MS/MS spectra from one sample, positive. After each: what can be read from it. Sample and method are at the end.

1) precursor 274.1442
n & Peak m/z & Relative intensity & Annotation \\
1 & 274.144 & 6 & C16H20NO3+ precursor \\
2 & 232.928 & 2 &  \\
3 & 214.123 & 26 & C14H16NO+ (C2H4O2 lost) \\
4 & 186.091 & 7 & C12H12NO+ (C4H8O2 lost) \\
5 & 144.102 & 12 & C7H14NO2+ (C9H6O lost) \\
6 & 131.049 & 100 & C9H7O+ (C7H13NO2 lost) \\
7 & 117.070 & 2 &  \\
8 & 103.055 & 3 &  \\
Call: Composition C16H20NO3+; not identified further. Confidence 1.00. RT 22.3 min.

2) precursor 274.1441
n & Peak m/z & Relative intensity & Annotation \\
1 & 274.144 & 3 & C16H20NO3+ precursor \\
2 & 250.939 & 2 &  \\
3 & 233.117 & 4 & C14H17O3+ (C2H3N lost) \\
4 & 232.929 & 6 &  \\
5 & 214.123 & 34 & C14H16NO+ (C2H4O2 lost) \\
6 & 187.112 & 3 &  \\
7 & 186.092 & 9 & C12H12NO+ (C4H8O2 lost) \\
8 & 157.065 & 2 &  \\
9 & 144.102 & 26 & C7H14NO2+ (C9H6O lost) \\
10 & 131.049 & 100 & C9H7O+ (C7H13NO2 lost) \\
11 & 117.070 & 5 & C9H9+ (C7H11NO3 lost) \\
12 & 103.055 & 6 & C8H7+ (C8H13NO3 lost) \\
13 & 101.060 & 3 &  \\
14 & 84.081 & 3 &  \\
Call: Composition C16H20NO3+; not identified further. Confidence 1.00. RT 20.8 min.

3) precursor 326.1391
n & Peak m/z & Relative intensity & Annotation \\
1 & 326.139 & 26 & C19H20NO4+ precursor \\
2 & 175.039 & 100 & C10H7O3+ (C9H13NO lost) \\
3 & 163.039 & 3 &  \\
4 & 145.029 & 7 & C9H5O2+ (C10H15NO2 lost) \\
5 & 135.081 & 18 & C9H11O+ (C10H9NO3 lost) \\
6 & 59.050 & 3 &  \\
Call: Composition C19H20NO4+; not identified further. Class: Cinnamic acids and derivatives. Confidence 1.00. RT 21.8 min.

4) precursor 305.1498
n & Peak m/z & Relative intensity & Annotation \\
1 & 288.123 & 16 & C16H18NO4+ (NH3 lost) \\
2 & 260.100 & 3 &  \\
3 & 156.066 & 100 & C7H10NO3+ (C9H11NO lost) \\
4 & 105.070 & 8 & C8H9+ \\
5 & 96.045 & 80 & C5H6NO+ \\
Call: Likely formula C16H17NO4 ([M+NH4]+, ion C16H21N2O4+). Confidence 0.76. RT 21.9 min.
Structure candidates for C16H17NO4 [M+NH4]+, most likely first: Pipermethystine, CC(=O)OC1C=CC(=O)N(C(=O)CCc2ccccc2)C1: 0.27 | something else: 0.73

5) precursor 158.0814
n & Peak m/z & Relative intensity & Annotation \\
1 & 158.081 & 23 & C7H12NO3+ precursor \\
2 & 140.071 & 4 & C7H10NO2+ (H2O lost) \\
3 & 125.003 & 29 &  \\
4 & 116.071 & 28 & C5H10NO2+ (C2H2O lost) \\
5 & 112.076 & 43 & C6H10NO+ (CH2O2 lost) \\
6 & 106.992 & 14 &  \\
7 & 102.092 & 17 & C5H12NO+ (C2O2 lost) \\
8 & 98.061 & 100 & C5H8NO+ (C2H4O2 lost) \\
9 & 97.008 & 6 &  \\
10 & 95.086 & 6 &  \\
11 & 70.066 & 46 & C4H8N+ (C3H4O3 lost) \\
12 & 57.071 & 3 &  \\
13 & 55.055 & 3 &  \\
14 & 55.019 & 5 & C3H3O+ (C4H9NO2 lost) \\
Call: Composition C7H12NO3+; not identified further. Confidence 1.00. RT 20.8 min.
Structure candidates for C7H11NO3 [M+H]+, most likely first: N-acetylproline, CC(=O)N1CCCC1C(=O)O: 0.16 | 1-acetylpyrrolidine-3-carboxylic acid, CC(=O)N1CCC(C(=O)O)C1: 0.05 | something else: 0.79

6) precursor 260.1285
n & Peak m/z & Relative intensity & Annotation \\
1 & 260.128 & 3 & C15H18NO3+ precursor \\
2 & 232.105 & 3 &  \\
3 & 195.959 & 2 &  \\
4 & 187.097 & 2 &  \\
5 & 128.071 & 53 & C6H10NO2+ (C9H8O lost) \\
6 & 127.076 & 3 &  \\
7 & 111.045 & 3 &  \\
8 & 110.061 & 2 &  \\
9 & 105.070 & 28 & C8H9+ (C7H9NO3 lost) \\
10 & 96.045 & 100 & C5H6NO+ (C10H12O2 lost) \\
Call: Composition C15H18NO3+; not identified further. Confidence 0.99. RT 21.2 min.

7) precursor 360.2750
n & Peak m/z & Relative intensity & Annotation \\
1 & 307.227 & 43 & C19H31O3+ (2 H2O + NH3 lost) \\
2 & 289.216 & 35 & C19H29O2+ (H9NO3 lost) \\
3 & 275.201 & 100 & C18H27O2+ (CH11NO3 lost) \\
4 & 257.190 & 21 & C18H25O+ (CH13NO4 lost) \\
5 & 227.164 & 54 & C13H23O3+ (C6H15NO2 lost) \\
6 & 203.128 & 45 & C10H19O4+ (C9H19NO lost) \\
7 & 195.138 & 59 & C12H19O2+ (C7H19NO3 lost) \\
8 & 187.133 & 72 & C10H19O3+ (C9H19NO2 lost) \\
9 & 173.118 & 48 & C9H17O3+ (C10H21NO2 lost) \\
10 & 155.107 & 23 & C9H15O2+ \\
11 & 149.133 & 23 & C11H17+ \\
12 & 133.101 & 18 & C10H13+ \\
13 & 125.096 & 36 & C8H13O+ \\
14 & 109.101 & 26 & C8H13+ \\
15 & 107.086 & 50 & C8H11+ \\
16 & 97.102 & 21 & C7H13+ \\
17 & 81.071 & 24 & C6H9+ \\
18 & 69.071 & 18 & C5H9+ \\
Call: Likely formula C19H34O5 ([M+NH4]+, ion C19H38NO5+). Confidence 0.96. RT 20.7 min.

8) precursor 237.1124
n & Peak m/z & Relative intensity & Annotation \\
1 & 195.993 & 8 &  \\
2 & 195.102 & 100 & C11H15O3+ (C2H2O lost) \\
3 & 191.143 & 9 &  \\
4 & 190.987 & 5 &  \\
5 & 180.078 & 27 & C10H12O3+• \\
6 & 172.977 & 57 &  \\
7 & 163.075 & 52 & C10H11O2+ (C3H6O2 lost) \\
8 & 154.967 & 13 &  \\
9 & 154.063 & 15 & C8H10O3+• \\
10 & 149.961 & 4 &  \\
11 & 135.080 & 11 & C9H11O+ (C4H6O3 lost) \\
12 & 131.951 & 4 &  \\
13 & 107.049 & 4 &  \\
14 & 103.076 & 23 & C5H11O2+ (C8H6O2 lost) \\
15 & 101.061 & 3 &  \\
16 & 90.977 & 5 &  \\
17 & 59.050 & 46 & C3H7O+ (C10H10O3 lost) \\
18 & 57.071 & 4 &  \\
Call: Likely formula C13H16O4 ([M+H]+, ion C13H17O4+). Class: Phenol esters. Confidence 0.98. RT 21.6 min.
Structure candidates for C13H16O4 [M+H]+, most likely first: [2,6-dimethoxy-4-[(E)-prop-1-enyl]phenyl] acetate, CC=Cc1cc(OC)c(OC(C)=O)c(OC)c1: 0.23 | something else: 0.77

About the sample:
Source: Piper methysticum
Acquired on: Q Exactive
Material: leaf
Strain: Issa
Title: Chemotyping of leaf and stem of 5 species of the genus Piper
Keywords: piper
